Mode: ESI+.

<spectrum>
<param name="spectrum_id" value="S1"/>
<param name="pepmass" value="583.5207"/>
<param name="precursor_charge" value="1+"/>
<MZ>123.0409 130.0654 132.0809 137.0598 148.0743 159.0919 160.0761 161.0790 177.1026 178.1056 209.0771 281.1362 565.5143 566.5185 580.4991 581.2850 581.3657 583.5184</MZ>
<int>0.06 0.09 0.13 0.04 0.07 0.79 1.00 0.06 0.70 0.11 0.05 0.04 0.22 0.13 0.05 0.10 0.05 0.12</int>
<label>"" "C9H8N+" "C9H10N+" "" "" "C10H11N2+" "C10H10NO+" "" "C10H13N2O+" "" "" "" "" "C38H66N2O+•" "" "" "" "C38H67N2O2+ (precursor)"</label>
</spectrum>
C38H66N2O2, [M+H]+, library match (level 2). SMILES C(CC)CCCCCCCCCCCCCCCCCCCCCCCCC(=O)NCCc1c[nH]c2ccc(O)cc12 Chain, branch and double-bond positions are not determined. Elutes at 749 s.

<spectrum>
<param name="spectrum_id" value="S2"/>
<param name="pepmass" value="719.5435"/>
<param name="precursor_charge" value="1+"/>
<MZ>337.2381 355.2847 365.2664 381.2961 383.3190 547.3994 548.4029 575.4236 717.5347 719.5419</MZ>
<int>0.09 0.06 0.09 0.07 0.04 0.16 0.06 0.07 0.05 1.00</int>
<label>"C20H33O4+" "C21H39O4+" "C20H38NaO4+" "" "" "C31H56NaO6+" "" "" "" ""</label>
</spectrum>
Ion C41H76NaO8+, likely [M+Na]+ of C41H76O8; structure open. (p = 0.90). Elutes at 746 s.

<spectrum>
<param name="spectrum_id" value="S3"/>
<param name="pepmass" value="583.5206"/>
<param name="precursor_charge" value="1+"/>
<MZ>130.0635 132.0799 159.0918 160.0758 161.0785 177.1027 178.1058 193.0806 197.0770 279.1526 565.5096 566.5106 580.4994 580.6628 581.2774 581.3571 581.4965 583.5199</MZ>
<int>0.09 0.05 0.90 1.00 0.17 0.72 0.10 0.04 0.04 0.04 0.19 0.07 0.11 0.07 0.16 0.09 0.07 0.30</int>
<label>"" "C9H10N+" "C10H11N2+" "C10H10NO+" "" "C10H13N2O+" "" "" "" "" "C38H65N2O+" "" "" "" "" "" "" "C38H67N2O2+ (precursor)"</label>
</spectrum>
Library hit: CCCCCCCCCCCCCCCCCCCCCCCCCCCC(=O)NCCc1c[nH]c2ccc(O)cc12; C38H66N2O2; [M+H]+. Branching and double-bond position are not determined by this spectrum. Elutes at 751 s.

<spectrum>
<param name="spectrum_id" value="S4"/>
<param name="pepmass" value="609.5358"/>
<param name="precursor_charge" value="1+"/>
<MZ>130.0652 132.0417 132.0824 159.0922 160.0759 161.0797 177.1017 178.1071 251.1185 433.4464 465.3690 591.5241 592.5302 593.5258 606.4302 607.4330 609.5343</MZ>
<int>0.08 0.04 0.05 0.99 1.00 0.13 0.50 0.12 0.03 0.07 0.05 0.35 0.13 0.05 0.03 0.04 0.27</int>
<label>"C9H8N+" "" "" "C10H11N2+" "C10H10NO+" "" "C10H13N2O+" "" "" "" "" "C40H67N2O+" "" "" "" "" "C40H69N2O2+ (precursor)"</label>
</spectrum>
Ion C40H69N2O2+, likely [M+H]+ of C40H68N2O2; structure open. (p = 0.96). Elutes at 754 s.

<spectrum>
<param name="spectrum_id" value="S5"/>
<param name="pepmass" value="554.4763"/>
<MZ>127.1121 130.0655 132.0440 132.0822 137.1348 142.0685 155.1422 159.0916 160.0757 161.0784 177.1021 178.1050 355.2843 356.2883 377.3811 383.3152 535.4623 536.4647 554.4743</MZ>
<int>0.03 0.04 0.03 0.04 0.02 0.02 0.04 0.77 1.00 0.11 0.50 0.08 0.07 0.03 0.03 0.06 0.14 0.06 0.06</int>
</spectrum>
Unassigned. Elutes at 675 s.

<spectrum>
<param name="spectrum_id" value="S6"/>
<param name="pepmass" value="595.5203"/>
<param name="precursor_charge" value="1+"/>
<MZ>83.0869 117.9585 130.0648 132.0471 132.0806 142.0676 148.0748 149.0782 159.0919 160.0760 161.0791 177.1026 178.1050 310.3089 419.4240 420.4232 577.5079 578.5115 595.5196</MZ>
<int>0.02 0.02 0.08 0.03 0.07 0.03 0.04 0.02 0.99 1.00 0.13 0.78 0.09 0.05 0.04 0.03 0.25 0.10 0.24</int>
<label>"" "" "C9H8N+" "" "C9H10N+" "" "C9H10NO+" "" "C10H11N2+" "C10H10NO+" "" "C10H13N2O+" "" "" "C29H55O+" "" "C39H65N2O+" "" "C39H67N2O2+ (precursor)"</label>
</spectrum>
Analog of FA 26:1 amide of serotonin; mass difference +42.0470, +C3H6. (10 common, 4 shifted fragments) That gives C39H66N2O2 ([M+H]+). Suggests C3H6 more (longer chain). Elutes at 723 s.

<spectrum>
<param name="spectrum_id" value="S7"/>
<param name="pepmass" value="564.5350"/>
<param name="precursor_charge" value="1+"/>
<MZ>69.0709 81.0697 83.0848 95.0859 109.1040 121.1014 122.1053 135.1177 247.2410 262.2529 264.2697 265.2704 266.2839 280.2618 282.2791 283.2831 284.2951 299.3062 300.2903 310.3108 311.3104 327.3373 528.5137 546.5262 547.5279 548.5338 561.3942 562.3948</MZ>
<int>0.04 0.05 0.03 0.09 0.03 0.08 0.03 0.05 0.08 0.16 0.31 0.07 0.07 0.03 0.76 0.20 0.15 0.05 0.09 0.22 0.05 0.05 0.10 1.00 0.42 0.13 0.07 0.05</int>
<label>"" "C6H9+" "" "C7H11+" "" "C9H13+" "" "C10H15+" "" "C18H32N+" "C18H34N+" "" "C18H36N+" "" "C18H36NO+" "" "C18H38NO+" "" "C18H38NO2+" "C20H40NO+" "" "" "C36H66NO+" "C36H68NO2+" "" "" "" ""</label>
</spectrum>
[M+H]+ of Cer 36:2;O2, C36H69NO3 (rule-based lipid annotation). Elutes at 672 s.

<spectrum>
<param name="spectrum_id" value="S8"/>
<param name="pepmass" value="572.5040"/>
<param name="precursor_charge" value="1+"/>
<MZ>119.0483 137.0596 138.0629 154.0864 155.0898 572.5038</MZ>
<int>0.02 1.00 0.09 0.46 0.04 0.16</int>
<label>"C8H7O+" "C8H9O2+" "" "C8H12NO2+" "" "C37H66NO3+ (precursor)"</label>
</spectrum>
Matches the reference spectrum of FA 29:1 amide of dopamine: C37H65NO3, ion [M+H]+. Elutes at 675 s.

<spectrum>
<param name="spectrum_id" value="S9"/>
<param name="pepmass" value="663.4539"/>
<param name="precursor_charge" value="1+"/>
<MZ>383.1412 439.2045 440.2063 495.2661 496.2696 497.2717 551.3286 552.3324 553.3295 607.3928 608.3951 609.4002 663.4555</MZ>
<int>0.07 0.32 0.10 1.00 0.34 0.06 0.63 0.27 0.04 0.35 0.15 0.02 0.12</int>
<label>"C22H24O4P+" "C26H32O4P+" "" "C30H40O4P+" "" "" "C34H48O4P+" "" "" "C38H56O4P+" "" "" "C42H64O4P+ (precursor)"</label>
</spectrum>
[M+H]+, C42H63O4P, CC(C)(C)c1ccc(OP(=O)(Oc2ccc(C(C)(C)C)cc2C(C)(C)C)Oc2ccc(C(C)(C)C)cc2C(C)(C)C)c(C(C)(C)C)c1, Tris(2,4-di-tert-butylphenyl)phosphate [level 2]. Elutes at 713 s.

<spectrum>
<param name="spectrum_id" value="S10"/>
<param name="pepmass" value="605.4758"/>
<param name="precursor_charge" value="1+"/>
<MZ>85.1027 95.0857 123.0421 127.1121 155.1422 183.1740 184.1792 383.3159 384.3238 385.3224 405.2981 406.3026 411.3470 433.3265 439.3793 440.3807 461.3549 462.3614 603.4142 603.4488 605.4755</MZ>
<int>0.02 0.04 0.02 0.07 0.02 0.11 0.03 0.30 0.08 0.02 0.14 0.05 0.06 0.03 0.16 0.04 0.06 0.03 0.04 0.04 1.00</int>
<label>"" "C7H11+" "C5H8NaO2+" "C8H15O+" "C10H19O+" "C12H23O+" "" "C23H43O4+" "" "" "C23H42NaO4+" "" "C25H47O4+" "" "C27H51O4+" "" "" "" "" "" "C35H66NaO6+ (precursor)"</label>
</spectrum>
Ion C35H66NaO6+, likely [M+Na]+ of C35H66O6; structure open. (p = 0.99). Elutes at 741 s.

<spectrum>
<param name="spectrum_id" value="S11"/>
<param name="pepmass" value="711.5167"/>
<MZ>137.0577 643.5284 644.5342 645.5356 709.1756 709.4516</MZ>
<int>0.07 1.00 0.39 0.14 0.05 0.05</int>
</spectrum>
No annotation. Elutes at 761 s.

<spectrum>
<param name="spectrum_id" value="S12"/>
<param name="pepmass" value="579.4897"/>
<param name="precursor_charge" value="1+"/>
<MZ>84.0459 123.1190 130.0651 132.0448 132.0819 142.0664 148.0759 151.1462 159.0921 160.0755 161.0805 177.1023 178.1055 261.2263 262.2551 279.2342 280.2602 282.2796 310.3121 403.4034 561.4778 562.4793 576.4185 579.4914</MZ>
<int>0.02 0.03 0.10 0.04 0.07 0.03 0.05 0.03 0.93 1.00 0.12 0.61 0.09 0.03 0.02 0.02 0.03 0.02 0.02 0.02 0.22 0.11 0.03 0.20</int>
<label>"" "" "C9H8N+" "C8H6NO+" "" "" "C9H10NO+" "" "C10H11N2+" "C10H10NO+" "" "C10H13N2O+" "" "" "" "" "" "" "" "" "C38H61N2O+" "" "" "C38H63N2O2+ (precursor)"</label>
</spectrum>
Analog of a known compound (CCCCCCCCCCCCCCCCCCCCCCCCCCCC(=O)NCCc1c[nH]c2ccc(O)cc12); mass difference -4.0313, -H4. (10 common, 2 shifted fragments) Likely C38H62N2O2, observed as [M+H]+. Probably four fewer hydrogens (two more double bonds or rings); the site is not known. Elutes at 676 s.

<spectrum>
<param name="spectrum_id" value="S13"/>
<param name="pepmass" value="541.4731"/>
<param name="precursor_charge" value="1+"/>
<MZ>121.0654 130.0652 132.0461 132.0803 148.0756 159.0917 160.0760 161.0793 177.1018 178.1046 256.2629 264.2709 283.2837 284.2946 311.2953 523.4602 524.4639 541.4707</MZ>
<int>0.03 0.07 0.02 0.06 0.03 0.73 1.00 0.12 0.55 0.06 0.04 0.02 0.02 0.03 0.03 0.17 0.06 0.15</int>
<label>"C8H9O+" "C9H8N+" "" "C9H10N+" "C9H10NO+" "C10H11N2+" "C10H10NO+" "" "C10H13N2O+" "" "" "" "" "" "" "" "" "C35H61N2O2+ (precursor)"</label>
</spectrum>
C35H60N2O2, [M+H]+, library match (level 2). SMILES CCCCCCCCCCCCCCCCCCCCCCCCC(=O)NCCc1c[nH]c2ccc(O)cc12 The spectrum does not place double bonds or branches. Elutes at 684 s.

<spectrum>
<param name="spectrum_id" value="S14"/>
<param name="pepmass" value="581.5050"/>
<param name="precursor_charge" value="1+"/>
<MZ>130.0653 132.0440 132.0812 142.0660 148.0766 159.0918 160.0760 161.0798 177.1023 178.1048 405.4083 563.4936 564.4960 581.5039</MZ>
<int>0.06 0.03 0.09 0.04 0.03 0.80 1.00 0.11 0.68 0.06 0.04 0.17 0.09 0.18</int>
<label>"C9H8N+" "C8H6NO+" "C9H10N+" "C10H8N+" "C9H10NO+" "C10H11N2+" "C10H10NO+" "" "C10H13N2O+" "" "C28H53O+" "C38H63N2O+" "" "C38H65N2O2+ (precursor)"</label>
</spectrum>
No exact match. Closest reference: FA 26:1 amide of serotonin ([M+H]+ 553.4728), shifted by +28.0313 (+C2H4). 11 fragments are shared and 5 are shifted. Formula C38H64N2O2, [M+H]+. Probably C2H4 more (chain two carbons longer, or two methyls); the site is not known. Elutes at 710 s.

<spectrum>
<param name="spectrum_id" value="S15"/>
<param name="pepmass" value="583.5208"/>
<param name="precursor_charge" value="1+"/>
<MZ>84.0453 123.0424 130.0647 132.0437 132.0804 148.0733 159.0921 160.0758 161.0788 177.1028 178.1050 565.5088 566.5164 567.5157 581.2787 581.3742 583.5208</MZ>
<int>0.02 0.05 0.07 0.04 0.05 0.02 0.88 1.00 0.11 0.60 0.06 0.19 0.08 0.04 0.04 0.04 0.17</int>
<label>"C4H6NO+" "" "C9H8N+" "C8H6NO+" "C9H10N+" "" "C10H11N2+" "C10H10NO+" "" "C10H13N2O+" "" "C38H65N2O+" "" "" "" "" "C38H67N2O2+ (precursor)"</label>
</spectrum>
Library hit: CCCCCCCCCCCCCCCCCCCCCCCCCCCC(=O)NCCc1c[nH]c2ccc(O)cc12; C38H66N2O2; [M+H]+. Chain isomers are possible. Elutes at 759 s.

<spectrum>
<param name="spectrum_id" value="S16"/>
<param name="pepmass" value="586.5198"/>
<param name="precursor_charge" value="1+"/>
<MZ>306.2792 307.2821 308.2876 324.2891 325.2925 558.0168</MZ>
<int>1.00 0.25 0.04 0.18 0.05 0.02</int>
<label>"C20H36NO+" "" "" "C20H38NO2+" "" ""</label>
</spectrum>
Ion C38H68NO3+, likely [M+H]+ of C38H67NO3; structure open. (p = 0.94). Elutes at 685 s.
Structure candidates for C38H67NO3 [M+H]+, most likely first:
  CCCCCC=CCC=CCCCCCCCC(=O)NCCOC(=O)CCCCCCCC=CCC=CCCCCC (in silico) (0.18)
  CCCCCC=CCC=CCCCCCCCC(=O)N(CCO)C(=O)CCCCCCCC=CCC=CCCCCC (0.04)
  something else (0.78)

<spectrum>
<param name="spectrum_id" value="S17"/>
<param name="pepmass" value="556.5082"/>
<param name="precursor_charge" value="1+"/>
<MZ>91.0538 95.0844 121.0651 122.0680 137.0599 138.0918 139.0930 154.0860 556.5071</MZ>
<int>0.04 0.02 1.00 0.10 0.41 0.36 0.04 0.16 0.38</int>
<label>"" "" "C8H9O+" "" "C8H9O2+" "C8H12NO+" "" "C8H12NO2+" "C37H66NO2+ (precursor)"</label>
</spectrum>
Ion formula C37H66NO2+; adduct and structure open. Likely class: Phenols. (p = 1.00). Elutes at 694 s.

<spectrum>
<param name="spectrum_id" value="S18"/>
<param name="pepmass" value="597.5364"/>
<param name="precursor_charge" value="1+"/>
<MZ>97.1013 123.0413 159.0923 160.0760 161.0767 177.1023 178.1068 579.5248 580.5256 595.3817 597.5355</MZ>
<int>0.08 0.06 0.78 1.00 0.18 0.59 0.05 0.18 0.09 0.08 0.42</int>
<label>"" "" "C10H11N2+" "C10H10NO+" "" "C10H13N2O+" "" "C39H67N2O+" "" "" "C39H69N2O2+ (precursor)"</label>
</spectrum>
Level 3: related to the [M+H]+ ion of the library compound, CCCCCCCCCCCCCCCCCCCCCCCCCCCC(=O)NCCc1c[nH]c2ccc(O)cc12, with +CH2 (+14.0157 Da). 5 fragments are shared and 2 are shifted. That gives C39H68N2O2 ([M+H]+). Probably one more CH2 (methylated form or homolog); the site is not known. Elutes at 774 s.

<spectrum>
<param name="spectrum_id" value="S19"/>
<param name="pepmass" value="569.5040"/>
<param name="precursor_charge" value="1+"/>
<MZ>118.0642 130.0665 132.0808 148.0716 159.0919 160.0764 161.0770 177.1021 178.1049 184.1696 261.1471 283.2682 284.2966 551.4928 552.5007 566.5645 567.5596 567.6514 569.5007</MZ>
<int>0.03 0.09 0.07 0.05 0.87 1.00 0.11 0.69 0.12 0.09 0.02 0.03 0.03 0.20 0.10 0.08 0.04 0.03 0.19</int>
<label>"C8H8N+" "" "C9H10N+" "" "C10H11N2+" "C10H10NO+" "" "C10H13N2O+" "" "" "" "" "" "C37H63N2O+" "C37H64N2O+•" "" "" "" "C37H65N2O2+ (precursor)"</label>
</spectrum>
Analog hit: FA 26:1 amide of serotonin | [M+H]+ | delta +16.0313 | +CH4. (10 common, 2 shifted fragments) Ion C37H65N2O2+, neutral C37H64N2O2. Elutes at 726 s.

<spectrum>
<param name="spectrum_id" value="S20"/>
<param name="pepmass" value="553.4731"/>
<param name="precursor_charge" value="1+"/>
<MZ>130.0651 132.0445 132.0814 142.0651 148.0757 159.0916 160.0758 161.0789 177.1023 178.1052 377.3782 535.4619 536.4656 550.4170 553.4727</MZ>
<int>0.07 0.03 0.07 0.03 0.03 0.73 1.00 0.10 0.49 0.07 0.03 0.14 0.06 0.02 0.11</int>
<label>"C9H8N+" "C8H6NO+" "C9H10N+" "C10H8N+" "C9H10NO+" "C10H11N2+" "C10H10NO+" "" "C10H13N2O+" "" "C26H49O+" "C36H59N2O+" "" "" "C36H61N2O2+ (precursor)"</label>
</spectrum>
FA 26:1 amide of serotonin, C36H60N2O2, [M+H]+ (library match). Elutes at 672 s.

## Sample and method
Source given for the study: food metagenome
Acquired on: maXis
Study design: Untargeted metabolomics of food samples from a human diet study, extracted with ethanol and analysed by LC-MS on a QTOF instrument.
Preparation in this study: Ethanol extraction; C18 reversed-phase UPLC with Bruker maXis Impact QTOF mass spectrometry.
Extract: ethanol
Material: food
Method: C18 RP-UPLC, Bruker maXis Impact QTOF
Study: ONR - Human Diet - QTOF
